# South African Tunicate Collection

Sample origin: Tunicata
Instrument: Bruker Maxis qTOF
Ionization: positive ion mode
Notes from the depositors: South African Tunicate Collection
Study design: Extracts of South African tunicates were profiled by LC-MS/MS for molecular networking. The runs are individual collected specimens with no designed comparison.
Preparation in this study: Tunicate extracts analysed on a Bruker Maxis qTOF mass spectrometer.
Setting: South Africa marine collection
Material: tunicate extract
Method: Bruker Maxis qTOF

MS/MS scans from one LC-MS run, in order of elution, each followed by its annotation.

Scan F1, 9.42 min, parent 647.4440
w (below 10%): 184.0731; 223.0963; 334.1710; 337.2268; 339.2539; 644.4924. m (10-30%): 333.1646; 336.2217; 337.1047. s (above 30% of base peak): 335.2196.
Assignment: Composition C36H64NaO8+; not identified further.

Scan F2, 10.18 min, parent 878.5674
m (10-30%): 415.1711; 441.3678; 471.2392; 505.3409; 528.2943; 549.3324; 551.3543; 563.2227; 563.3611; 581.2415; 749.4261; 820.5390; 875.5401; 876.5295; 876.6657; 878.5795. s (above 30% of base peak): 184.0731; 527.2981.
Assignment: Lipid: PC 44:12 (C52H80NO8P, [M+H]+). Only the total of carbons and double bonds is known.
Peak assignments: 184.0731: C5H15NO4P+ | 549.3324: C31H50O6P+ | 878.5795: precursor

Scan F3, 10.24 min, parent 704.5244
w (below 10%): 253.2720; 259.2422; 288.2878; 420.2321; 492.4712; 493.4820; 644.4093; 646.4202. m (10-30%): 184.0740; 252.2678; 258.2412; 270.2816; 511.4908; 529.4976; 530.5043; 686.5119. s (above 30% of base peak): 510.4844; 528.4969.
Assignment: Ion C38H74NO10+, likely [M+H]+ of C38H73NO10; structure open.
Peak assignments: 252.2678: C17H34N+ | 258.2412: C15H32NO2+ | 270.2816: C17H36NO+ | 511.4908: C36H63O+ | 528.4969: C32H66NO4+
Chance of each structure for C38H73NO10 [M+H]+: Alpha-Galactouronosylceramide II, CCCCCCCCCCCCCCCC(O)C(COC1OC(C(=O)O)C(O)C(O)C1O)NC(=O)C(O)CCCCCCCCCCCC (0.48) | CCCCCCCCCCCCCCC(O)C(COC1OC(C(=O)O)C(O)C(O)C1O)NC(=O)C(O)CCCCCCCCCCCCC (in silico) (0.05) | not listed (0.47)

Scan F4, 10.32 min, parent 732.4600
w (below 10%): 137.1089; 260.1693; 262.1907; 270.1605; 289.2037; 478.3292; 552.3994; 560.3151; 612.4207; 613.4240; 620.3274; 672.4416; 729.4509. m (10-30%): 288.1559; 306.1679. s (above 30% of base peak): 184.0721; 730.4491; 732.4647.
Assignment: The ion is best explained as C41H67NO8P+.
Peak assignments: 288.1559: C10H27NO6P+ | 560.3151: C31H47NO6P+ | 612.4207: C37H59NO4P+ | 613.4240: C34H62O7P+ | 672.4416: C39H63NO6P+ (C2H4O2 lost) | 732.4647: precursor

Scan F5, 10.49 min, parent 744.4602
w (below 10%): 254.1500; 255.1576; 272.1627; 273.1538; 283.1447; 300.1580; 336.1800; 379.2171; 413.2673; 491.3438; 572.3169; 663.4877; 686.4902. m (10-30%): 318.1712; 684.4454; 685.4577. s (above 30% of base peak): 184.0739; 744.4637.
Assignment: Level 3: PC 34:9 | C42H66NO8P | [M+H]+.
Peak assignments: 184.0739: C5H15NO4P+ | 254.1500: C10H25NO4P+ | 255.1576: C14H23O4+ | 272.1627: C10H27NO5P+ | 283.1447: C15H24O3P+ | 318.1712: C18H24NO4+ | 336.1800: C18H26NO5+ | 572.3169: C32H47NO6P+ | 685.4577: C41H66O6P+ (CHNO2 lost) | 744.4637: precursor

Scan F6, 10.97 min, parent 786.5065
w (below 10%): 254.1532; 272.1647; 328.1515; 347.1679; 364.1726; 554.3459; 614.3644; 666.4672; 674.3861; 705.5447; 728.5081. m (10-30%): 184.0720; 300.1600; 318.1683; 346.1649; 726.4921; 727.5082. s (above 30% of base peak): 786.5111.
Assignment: The ion is best explained as C45H73NO8P+.
Peak assignments: 328.1515: C12H27NO7P+ | 364.1726: C26H22NO+ | 614.3644: C35H53NO6P+ | 666.4672: C41H65NO4P+ | 674.3861: C37H57NO8P+ | 727.5082: C44H72O6P+ (CHNO2 lost) | 786.5111: precursor
